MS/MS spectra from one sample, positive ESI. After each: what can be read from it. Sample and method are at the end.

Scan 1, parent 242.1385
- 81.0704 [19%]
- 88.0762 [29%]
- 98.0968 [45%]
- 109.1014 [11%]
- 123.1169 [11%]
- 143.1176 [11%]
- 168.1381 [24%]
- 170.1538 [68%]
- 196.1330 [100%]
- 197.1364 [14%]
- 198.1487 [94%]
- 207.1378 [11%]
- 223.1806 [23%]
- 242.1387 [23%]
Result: Likely formula C12H19NO4 ([M+H]+, ion C12H20NO4+). Observed at 3.0 min.
Peaks: 242.1387: C12H20NO4+ (precursor); 198.1487: C11H20NO2+; 196.1330: C11H18NO2+; 170.1538: C10H20NO+; 168.1381: C10H18NO+; 123.1169: C9H15+; 109.1014: C8H13+; 98.0968: C6H12N+; 88.0762: C4H10NO+; 81.0704: C6H9+

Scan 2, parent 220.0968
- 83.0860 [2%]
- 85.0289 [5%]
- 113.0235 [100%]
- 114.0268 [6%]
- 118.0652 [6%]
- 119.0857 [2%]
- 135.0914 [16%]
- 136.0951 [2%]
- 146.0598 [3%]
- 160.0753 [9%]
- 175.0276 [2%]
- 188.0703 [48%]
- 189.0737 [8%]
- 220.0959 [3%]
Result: The ion is C12H14NO3+. Likely class: Benzene and substituted derivatives. Observed at 3.0 min.
Peaks: 220.0959: C12H14NO3+ (precursor); 188.0703: C11H10NO2+; 160.0753: C10H10NO+; 118.0652: C8H8N+; 113.0235: C5H5O3+; 85.0289: C4H5O2+

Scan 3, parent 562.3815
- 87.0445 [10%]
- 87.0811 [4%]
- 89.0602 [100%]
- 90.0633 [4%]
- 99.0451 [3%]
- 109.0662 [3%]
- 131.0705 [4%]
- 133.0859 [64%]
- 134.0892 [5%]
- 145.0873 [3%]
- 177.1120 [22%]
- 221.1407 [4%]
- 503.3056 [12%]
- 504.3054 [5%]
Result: Likely formula C25H52O12 ([M+NH4]+, ion C25H56NO12+). Likely class: Organooxygen compounds. Observed at 3.0 min.
Candidates for C25H52O12 [M+NH4]+, with the chance of each: 0.06 CC(C)OCCOCCOCCOCCOCCOCCOCCOCCOCCOCCOCCO; 0.05 CCOCCOCCOCCOCCOCCOCCOCCOCCOCCOCCOCCOC; 0.04 CC(COCCOCCOCCOCCOCCO)OCC(C)OCC(C)OCCOCCOCCO (in silico); 0.85 not listed
Peaks: 503.3056: C22H47O12+; 177.1120: C8H17O4+; 133.0859: C6H13O3+; 89.0602: C4H9O2+; 87.0445: C4H7O2+

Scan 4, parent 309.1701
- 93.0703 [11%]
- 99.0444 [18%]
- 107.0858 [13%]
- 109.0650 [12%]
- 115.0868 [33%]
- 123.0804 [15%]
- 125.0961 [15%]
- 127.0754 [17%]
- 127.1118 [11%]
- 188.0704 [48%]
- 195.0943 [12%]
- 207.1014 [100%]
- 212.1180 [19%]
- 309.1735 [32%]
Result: The ion is C17H25O5+. Possibly formed in the source. Observed at 3.1 min.
Peaks: 207.1014: C12H15O3+; 127.1118: C8H15O+; 127.0754: C7H11O2+; 125.0961: C8H13O+; 123.0804: C8H11O+; 109.0650: C7H9O+; 107.0858: C8H11+; 99.0444: C5H7O2+; 93.0703: C7H9+

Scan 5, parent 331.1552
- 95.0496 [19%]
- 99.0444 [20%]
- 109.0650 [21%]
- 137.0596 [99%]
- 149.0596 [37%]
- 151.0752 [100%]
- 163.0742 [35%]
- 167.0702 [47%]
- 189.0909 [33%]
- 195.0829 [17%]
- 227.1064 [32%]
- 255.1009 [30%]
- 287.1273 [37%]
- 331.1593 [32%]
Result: Likely formula C19H22O5 ([M+H]+, ion C19H23O5+). Observed at 3.1 min.
Peaks: 287.1273: C17H19O4+; 255.1009: C16H15O3+; 227.1064: C15H15O2+; 189.0909: C12H13O2+; 167.0702: C9H11O3+; 151.0752: C9H11O2+; 149.0596: C9H9O2+; 137.0596: C8H9O2+; 109.0650: C7H9O+; 99.0444: C5H7O2+; 95.0496: C6H7O+

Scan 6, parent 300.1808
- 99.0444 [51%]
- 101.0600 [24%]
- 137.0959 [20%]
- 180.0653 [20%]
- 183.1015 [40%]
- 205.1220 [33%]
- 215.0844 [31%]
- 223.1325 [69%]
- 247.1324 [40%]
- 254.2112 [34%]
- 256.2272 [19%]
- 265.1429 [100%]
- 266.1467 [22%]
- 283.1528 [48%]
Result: Likely formula C15H22O5 ([M+NH4]+, ion C15H26NO5+). Observed at 3.1 min.
Peaks: 283.1528: C15H23O5+; 265.1429: C15H21O4+; 247.1324: C15H19O3+; 223.1325: C13H19O3+; 205.1220: C13H17O2+; 183.1015: C10H15O3+; 137.0959: C9H13O+; 101.0600: C5H9O2+; 99.0444: C5H7O2+

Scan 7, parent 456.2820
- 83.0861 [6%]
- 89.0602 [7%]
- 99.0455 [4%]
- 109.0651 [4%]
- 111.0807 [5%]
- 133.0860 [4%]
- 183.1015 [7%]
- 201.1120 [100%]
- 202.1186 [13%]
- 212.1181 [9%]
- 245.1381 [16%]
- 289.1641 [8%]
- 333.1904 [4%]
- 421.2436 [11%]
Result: Likely formula C20H38O10 ([M+NH4]+, ion C20H42NO10+). Observed at 3.1 min.
Candidates for C20H38O10 [M+NH4]+, with the chance of each: 0.18 O=C(O)CCCCCCC(=O)OCCOCCOCCOCCOCCOCCO (in silico); 0.82 not listed
Peaks: 421.2436: C20H37O9+; 245.1381: C12H21O5+; 201.1120: C10H17O4+; 183.1015: C10H15O3+; 133.0860: C6H13O3+; 111.0807: C7H11O+; 109.0651: C7H9O+; 89.0602: C4H9O2+; 83.0861: C6H11+

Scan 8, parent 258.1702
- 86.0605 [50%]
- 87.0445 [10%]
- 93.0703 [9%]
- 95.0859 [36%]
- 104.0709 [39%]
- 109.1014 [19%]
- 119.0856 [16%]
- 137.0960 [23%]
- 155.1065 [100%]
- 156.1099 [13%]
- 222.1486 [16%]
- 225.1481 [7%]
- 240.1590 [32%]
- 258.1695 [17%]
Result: Likely formula C13H23NO4 ([M+H]+, ion C13H24NO4+). Observed at 3.1 min.
Peaks: 258.1695: C13H24NO4+ (precursor); 240.1590: C13H22NO3+; 222.1486: C13H20NO2+; 155.1065: C9H15O2+; 137.0960: C9H13O+; 119.0856: C9H11+; 109.1014: C8H13+; 104.0709: C4H10NO2+; 95.0859: C7H11+; 93.0703: C7H9+; 87.0445: C4H7O2+; 86.0605: C4H8NO+

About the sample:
Source given for the study: Bike
MS platform: Q Exactive
Study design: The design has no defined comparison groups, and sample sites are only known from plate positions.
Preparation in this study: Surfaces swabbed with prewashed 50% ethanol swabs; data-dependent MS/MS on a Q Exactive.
Sample: material: swab of bike, helmet or lock surface; extract: 50% ethanol swab; setting: bike and helmet surfaces
Data set: Wide MS Course Human Habitat Group 1
Repository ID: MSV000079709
